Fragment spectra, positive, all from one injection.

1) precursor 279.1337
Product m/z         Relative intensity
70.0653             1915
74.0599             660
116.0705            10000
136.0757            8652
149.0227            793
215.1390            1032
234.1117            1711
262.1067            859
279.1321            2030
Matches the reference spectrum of tyrosyl-proline. Formula C14H18N2O4, ion [M+H]+, structure C(c1ccc(O)cc1)C(N)C(=O)N1CCCC1C(=O)O. RT 34 s.
Peak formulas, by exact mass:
- 70.0653 C4H8N+ pyrrolinium (proline/pyrrolidine immonium)
- 116.0705 C5H10NO2+ (piece *N1CCCC1C(=O)O)
- 136.0757 C8H10NO+ tyrosine immonium
- 149.0227 C8H5O3+ (loss of C6H14N2O)
- 234.1117 C13H16NO3+ (loss of CH3NO)
- 262.1067 C14H16NO4+ (loss of NH3)
- 279.1321 C14H19N2O4+ precursor

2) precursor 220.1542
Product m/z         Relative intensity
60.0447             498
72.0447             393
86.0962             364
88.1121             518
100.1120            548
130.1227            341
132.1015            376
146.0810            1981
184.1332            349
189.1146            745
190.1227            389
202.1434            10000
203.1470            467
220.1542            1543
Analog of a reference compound (CCCC(C)NC(C=O)C(O)C(O)C(O)CO); mass difference -30.0106, -CH2O. 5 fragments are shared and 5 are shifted. That gives C10H21NO4 ([M+H]+). Treat the relationship as a lead only. RT 29 s.
Peak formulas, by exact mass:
- 60.0447 C2H6NO+ (loss of C8H16O3)
- 72.0447 C3H6NO+ (loss of C7H16O3)
- 100.1120 C6H14N+ (loss of C4H8O4)
- 130.1227 C7H16NO+ (loss of C3H6O3)
- 184.1332 C10H18NO2+ (loss of 2 H2O)
- 202.1434 C10H20NO3+ (loss of H2O)
- 220.1542 C10H22NO4+ precursor

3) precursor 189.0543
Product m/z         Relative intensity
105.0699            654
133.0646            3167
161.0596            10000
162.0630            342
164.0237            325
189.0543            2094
The ion is C11H9O3+. Confidence 1.00. RT 136 s.
Peak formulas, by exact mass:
- 105.0699 C8H9+ (loss of C3O3)
- 133.0646 C9H9O+ (loss of C2O2)
- 161.0596 C10H9O2+ (loss of CO)
- 189.0543 C11H9O3+ precursor

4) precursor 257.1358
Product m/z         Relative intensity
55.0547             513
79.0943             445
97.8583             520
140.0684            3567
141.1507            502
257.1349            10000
Unknown. RT 30 s.

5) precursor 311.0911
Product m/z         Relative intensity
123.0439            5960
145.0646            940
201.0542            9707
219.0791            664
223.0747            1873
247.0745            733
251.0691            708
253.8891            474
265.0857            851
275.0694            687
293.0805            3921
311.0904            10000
The ion is C18H15O5+. Confidence 1.00. RT 128 s.
Peak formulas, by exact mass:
- 123.0439 C7H7O2+ (loss of C11H8O3)
- 145.0646 C10H9O+ (loss of C8H6O4)
- 201.0542 C12H9O3+ (loss of C6H6O2)
- 223.0747 C15H11O2+ (loss of C3H4O3)
- 247.0745 C17H11O2+ (loss of CH2O2 + H2O)
- 265.0857 C17H13O3+ (loss of CH2O2)
- 275.0694 C18H11O3+ (loss of 2 H2O)
- 293.0805 C18H13O4+ (loss of H2O)
- 311.0904 C18H15O5+ precursor

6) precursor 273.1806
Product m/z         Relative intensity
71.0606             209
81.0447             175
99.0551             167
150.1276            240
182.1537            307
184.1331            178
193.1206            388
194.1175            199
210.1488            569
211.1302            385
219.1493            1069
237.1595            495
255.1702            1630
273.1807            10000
Likely formula C13H24N2O4 ([M+H]+, ion C13H25N2O4+). Confidence 0.88. RT 143 s.
Peak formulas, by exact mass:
- 71.0606 C3H7N2+
- 81.0447 C4H5N2+ (loss of C9H20O4)
- 99.0551 C4H7N2O+ (loss of C9H18O3)
- 150.1276 C10H16N+ (loss of C3H9NO4)
- 182.1537 C11H20NO+ (loss of C2H5NO3)
- 184.1331 C10H18NO2+ (loss of C3H7NO2)
- 194.1175 C11H16NO2+ (loss of C2H9NO2)
- 210.1488 C12H20NO2+ (loss of CH5NO2)
- 219.1493 C13H19N2O+ (loss of 3 H2O)
- 237.1595 C13H21N2O2+ (loss of 2 H2O)
- 255.1702 C13H23N2O3+ (loss of H2O)
- 273.1807 C13H25N2O4+ precursor

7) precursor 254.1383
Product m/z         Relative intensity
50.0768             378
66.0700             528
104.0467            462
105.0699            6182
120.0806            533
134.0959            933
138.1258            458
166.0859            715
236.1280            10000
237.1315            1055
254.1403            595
Likely formula C13H19NO4 ([M+H]+, ion C13H20NO4+). Confidence 0.96. RT 47 s.
Peak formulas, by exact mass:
- 105.0699 C8H9+ (loss of C5H11NO4)
- 120.0806 C8H10N+ (loss of C5H10O4)
- 134.0959 C9H12N+ (loss of C4H8O4)
- 166.0859 C9H12NO2+ (loss of C4H8O2)
- 236.1280 C13H18NO3+ (loss of H2O)
- 254.1403 C13H20NO4+ precursor

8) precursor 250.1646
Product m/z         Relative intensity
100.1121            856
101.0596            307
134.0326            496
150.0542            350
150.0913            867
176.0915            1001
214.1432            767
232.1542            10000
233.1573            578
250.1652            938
Likely formula C11H23NO5 ([M+H]+, ion C11H24NO5+). Confidence 0.96. RT 28 s.
Peak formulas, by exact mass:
- 100.1121 C6H14N+ (loss of C5H10O5)
- 150.0913 C9H12NO+ (loss of C2H12O4)
- 176.0915 C7H14NO4+ (loss of C4H10O)
- 214.1432 C11H20NO3+ (loss of 2 H2O)
- 232.1542 C11H22NO4+ (loss of H2O)
- 250.1652 C11H24NO5+ precursor
Chance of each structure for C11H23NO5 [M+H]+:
- 3,4,5,6-tetrahydroxy-2-(pentylamino)hexanal, CCCCCNC(C=O)C(O)C(O)C(O)CO: 0.09
- CC(C)CCNCC1OC(O)(CO)C(O)C1O: 0.04
- CC(C)CCNC(C=O)C(O)C(O)C(O)CO (in silico): 0.03
- not listed: 0.84

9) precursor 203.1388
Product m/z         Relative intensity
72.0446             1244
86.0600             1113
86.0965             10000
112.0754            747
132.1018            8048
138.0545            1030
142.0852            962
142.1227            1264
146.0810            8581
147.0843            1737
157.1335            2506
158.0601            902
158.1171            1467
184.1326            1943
Likely formula C9H18N2O3 ([M+H]+, ion C9H19N2O3+). Confidence 0.97. RT 31 s.
Peak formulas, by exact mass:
- 72.0446 C3H6NO+ (loss of C6H13NO2)
- 86.0600 C4H8NO+ (loss of C5H11NO2)
- 86.0965 C5H12N+ (loss of C4H7NO3)
- 112.0754 C6H10NO+ (loss of C3H9NO2)
- 132.1018 C6H14NO2+ (loss of C3H5NO)
- 142.0852 C7H12NO2+ (loss of C2H7NO)
- 142.1227 C8H16NO+ (loss of CH3NO2)
- 146.0810 C6H12NO3+ (loss of C3H7N)
- 157.1335 C8H17N2O+ (loss of CH2O2)
- 158.1171 C8H16NO2+ (loss of CH3NO)
Chance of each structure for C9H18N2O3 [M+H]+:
- Ala-Leu, CC(C)CC(NC(=O)C(C)N)C(=O)O: 0.30
- Ala-Ile, CCC(C)C(NC(=O)C(C)N)C(=O)O: 0.17
- 2-(3-aminopropanoylamino)-3-methylpentanoic acid, CCC(C)C(NC(=O)CCN)C(=O)O: 0.05
- not listed: 0.48

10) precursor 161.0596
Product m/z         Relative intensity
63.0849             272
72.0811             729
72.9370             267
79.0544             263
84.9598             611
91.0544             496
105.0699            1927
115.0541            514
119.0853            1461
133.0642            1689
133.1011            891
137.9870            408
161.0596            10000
The ion is C10H9O2+. Confidence 1.00. RT 139 s.
Peak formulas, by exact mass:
- 79.0544 C6H7+ (loss of C4H2O2)
- 91.0544 C7H7+ (loss of C3H2O2)
- 105.0699 C8H9+ (loss of C2O2)
- 115.0541 C9H7+ (loss of CH2O2)
- 133.0642 C9H9O+ (loss of CO)
- 161.0596 C10H9O2+ precursor

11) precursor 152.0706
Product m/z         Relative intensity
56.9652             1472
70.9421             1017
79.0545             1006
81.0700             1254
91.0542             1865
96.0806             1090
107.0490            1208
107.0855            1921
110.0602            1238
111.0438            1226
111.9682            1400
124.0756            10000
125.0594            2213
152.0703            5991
The ion is C8H10NO2+. Confidence 0.99. RT 44 s.
Peak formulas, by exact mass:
- 79.0545 C6H7+ (loss of C2H3NO2)
- 81.0700 C6H9+ (loss of C2HNO2)
- 91.0542 C7H7+ (loss of CH3NO2)
- 96.0806 C6H10N+ (loss of C2O2)
- 107.0490 C7H7O+ (loss of CH3NO)
- 110.0602 C6H8NO+ (loss of C2H2O)
- 111.0438 C6H7O2+ (loss of C2H3N)
- 124.0756 C7H10NO+ (loss of CO)
- 125.0594 C7H9O2+ (loss of HCN)
- 152.0703 C8H10NO2+ precursor

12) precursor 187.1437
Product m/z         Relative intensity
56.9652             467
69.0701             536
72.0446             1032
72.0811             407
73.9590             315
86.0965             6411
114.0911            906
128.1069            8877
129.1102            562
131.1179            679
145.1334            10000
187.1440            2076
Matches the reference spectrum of N-(5-acetamidopentyl)acetamide. Formula C9H18N2O2, ion [M+H]+, structure C(CCCNC(C)=O)CNC(C)=O. RT 39 s.
Peak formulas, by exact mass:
- 69.0701 C5H9+ (loss of C4H10N2O2)
- 72.0446 C3H6NO+ (loss of C6H13NO)
- 72.0811 C4H10N+ (loss of C5H9NO2)
- 86.0965 C5H12N+ (loss of C4H7NO2)
- 114.0911 C6H12NO+ (piece *CCCCNC(C)=O)
- 128.1069 C7H14NO+ (piece *CCCCCNC(C)=O)
- 131.1179 C6H15N2O+ (loss of C3H4O)
- 145.1334 C7H17N2O+ (loss of C2H2O)
- 187.1440 C9H19N2O2+ precursor

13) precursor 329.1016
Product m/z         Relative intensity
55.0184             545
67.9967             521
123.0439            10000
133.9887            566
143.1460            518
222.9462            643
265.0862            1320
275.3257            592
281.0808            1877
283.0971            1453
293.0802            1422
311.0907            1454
The ion is C18H17O6+. Confidence 1.00. RT 37 s.
Peak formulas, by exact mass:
- 55.0184 C3H3O+
- 123.0439 C7H7O2+
- 265.0862 C17H13O3+ (loss of CH2O2 + H2O)
- 281.0808 C17H13O4+ (loss of CH4O2)
- 283.0971 C17H15O4+ (loss of CH2O2)
- 293.0802 C18H13O4+ (loss of 2 H2O)
- 311.0907 C18H15O5+ (loss of H2O)
Chance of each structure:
- O=C1OCC2C1Cc1cc(O)c(O)cc1C2c1ccc(O)c(O)c1 as [M+H]+: 0.13
- O=C1OCC(C(O)c2ccc(O)c(O)c2)C1Cc1ccc(O)c(O)c1 as [M+H-H2O]+: 0.09
- Americanin D, O=CC=Cc1cc(O)c2c(c1)C(CO)C(c1ccc(O)c(O)c1)O2 as [M+H]+: 0.05
- not listed: 0.73

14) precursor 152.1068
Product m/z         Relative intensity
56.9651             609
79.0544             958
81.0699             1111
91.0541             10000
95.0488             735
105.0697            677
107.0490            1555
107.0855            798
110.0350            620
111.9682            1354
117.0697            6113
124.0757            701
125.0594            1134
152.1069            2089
The ion is C9H14NO+. Confidence 1.00. RT 37 s.
Peak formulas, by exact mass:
- 79.0544 C6H7+ (loss of C3H7NO)
- 81.0699 C6H9+ (loss of C3H5NO)
- 91.0541 C7H7+ (loss of C2H7NO)
- 95.0488 C6H7O+ (loss of C3H7N)
- 105.0697 C8H9+ (loss of CH5NO)
- 107.0490 C7H7O+ (loss of C2H7N)
- 107.0855 C8H11+ (loss of CH3NO)
- 117.0697 C9H9+ (loss of H2O + NH3)
- 124.0757 C7H10NO+ (loss of C2H4)
- 152.1069 C9H14NO+ precursor

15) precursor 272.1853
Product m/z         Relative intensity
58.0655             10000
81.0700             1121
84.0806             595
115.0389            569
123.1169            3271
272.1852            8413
Likely formula C14H25NO4 ([M+H]+, ion C14H26NO4+). Confidence 0.98. RT 129 s.
Peak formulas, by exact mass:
- 58.0655 C3H8N+
- 81.0700 C6H9+ (loss of C8H17NO4)
- 84.0806 C5H10N+ (loss of C9H16O4)
- 115.0389 C5H7O3+ (loss of C9H19NO)
- 123.1169 C9H15+ (loss of C5H11NO4)
- 272.1852 C14H26NO4+ precursor
Chance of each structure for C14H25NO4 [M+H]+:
- COC(=O)CCC(=O)OC1CC(C)(C)NC(C)(C)C1: 0.25
- CC1(C)CC(OC(=O)CCCC(=O)O)CC(C)(C)N1: 0.23
- CC(CC(=O)OC1CC(C)(C)NC(C)(C)C1)C(=O)O: 0.04
- not listed: 0.48

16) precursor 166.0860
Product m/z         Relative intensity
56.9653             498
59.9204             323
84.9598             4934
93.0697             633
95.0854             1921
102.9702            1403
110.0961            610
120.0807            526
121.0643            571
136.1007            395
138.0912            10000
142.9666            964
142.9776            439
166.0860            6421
The ion is C9H12NO2+. Confidence 0.99. RT 93 s.
Peak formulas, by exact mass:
- 93.0697 C7H9+ (loss of C2H3NO2)
- 95.0854 C7H11+ (loss of C2HNO2)
- 110.0961 C7H12N+ (loss of C2O2)
- 120.0807 C8H10N+ (loss of CH2O2)
- 121.0643 C8H9O+ (loss of CH3NO)
- 138.0912 C8H12NO+ (loss of CO)
- 166.0860 C9H12NO2+ precursor

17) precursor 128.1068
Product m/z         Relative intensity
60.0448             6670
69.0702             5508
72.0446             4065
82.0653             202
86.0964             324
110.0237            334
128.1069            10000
The ion is C7H14NO+. Confidence 1.00. RT 31 s.
Peak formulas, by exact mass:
- 60.0448 C2H6NO+ (loss of C5H8)
- 69.0702 C5H9+ (loss of C2H5NO)
- 72.0446 C3H6NO+ (loss of C4H8)
- 86.0964 C5H12N+ (loss of C2H2O)
- 128.1069 C7H14NO+ precursor

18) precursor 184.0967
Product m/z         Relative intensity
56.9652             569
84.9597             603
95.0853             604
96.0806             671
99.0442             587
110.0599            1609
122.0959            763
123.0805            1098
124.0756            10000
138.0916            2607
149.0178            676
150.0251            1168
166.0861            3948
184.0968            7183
Likely formula C9H13NO3 ([M+H]+, ion C9H14NO3+). Confidence 0.90. RT 142 s.
Peak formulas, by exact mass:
- 95.0853 C7H11+ (loss of C2H3NO3)
- 96.0806 C6H10N+ (loss of C3H4O3)
- 99.0442 C5H7O2+ (loss of C4H7NO)
- 110.0599 C6H8NO+ (loss of C3H6O2)
- 122.0959 C8H12N+ (loss of CH2O3)
- 123.0805 C8H11O+ (loss of CH3NO2)
- 124.0756 C7H10NO+ (loss of C2H4O2)
- 138.0916 C8H12NO+ (loss of CH2O2)
- 166.0861 C9H12NO2+ (loss of H2O)
- 184.0968 C9H14NO3+ precursor
Chance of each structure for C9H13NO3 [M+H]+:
- CC1(C)OC(=O)C2C(=O)NCCC21: 0.07
- O=C(O)CC12CCCN1C(=O)CC2 (in silico): 0.04
- not listed: 0.89

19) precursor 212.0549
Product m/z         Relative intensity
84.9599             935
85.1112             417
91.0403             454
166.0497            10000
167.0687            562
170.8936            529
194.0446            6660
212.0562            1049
Likely formula C9H9NO5 ([M+H]+, ion C9H10NO5+). Confidence 0.97. RT 50 s.
Peak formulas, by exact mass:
- 166.0497 C8H8NO3+ (loss of CH2O2)
- 194.0446 C9H8NO4+ (loss of H2O)
- 212.0562 C9H10NO5+ precursor
Chance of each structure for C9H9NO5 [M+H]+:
- DIMBOA, COc1ccc2c(c1)OC(O)C(=O)N2O: 0.35
- 4-(3,5-dihydroxy-2-pyridinyl)-4-oxobutanoic acid, O=C(O)CCC(=O)c1ncc(O)cc1O: 0.04
- O=C(O)CNc1cc(C(=O)O)ccc1O (in silico): 0.03
- not listed: 0.58

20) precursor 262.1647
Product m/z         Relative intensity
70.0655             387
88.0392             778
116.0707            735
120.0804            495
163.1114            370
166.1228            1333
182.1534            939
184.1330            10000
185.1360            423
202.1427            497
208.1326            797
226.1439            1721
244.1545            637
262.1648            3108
Likely formula C12H23NO5 ([M+H]+, ion C12H24NO5+). Confidence 0.99. RT 128 s.
Peak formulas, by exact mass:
- 88.0392 C3H6NO2+ (loss of C9H18O3)
- 116.0707 C5H10NO2+ (loss of C7H14O3)
- 120.0804 C8H10N+ (loss of C4H14O5)
- 166.1228 C10H16NO+ (loss of C2H8O4)
- 182.1534 C11H20NO+ (loss of CH4O4)
- 184.1330 C10H18NO2+ (loss of C2H6O3)
- 202.1427 C10H20NO3+ (loss of C2H4O2)
- 208.1326 C12H18NO2+ (loss of 3 H2O)
- 226.1439 C12H20NO3+ (loss of 2 H2O)
- 244.1545 C12H22NO4+ (loss of H2O)
- 262.1648 C12H24NO5+ precursor

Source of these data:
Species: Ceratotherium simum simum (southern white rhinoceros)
MS platform: Q Exactive
Sample metadata: material: feces; extract: methanol-water (1:1); health: healthy; method: C18 reverse phase, positive ESI, Q Exactive; sex: male
Project: SD Zoo - Rhino fecal samples 2019
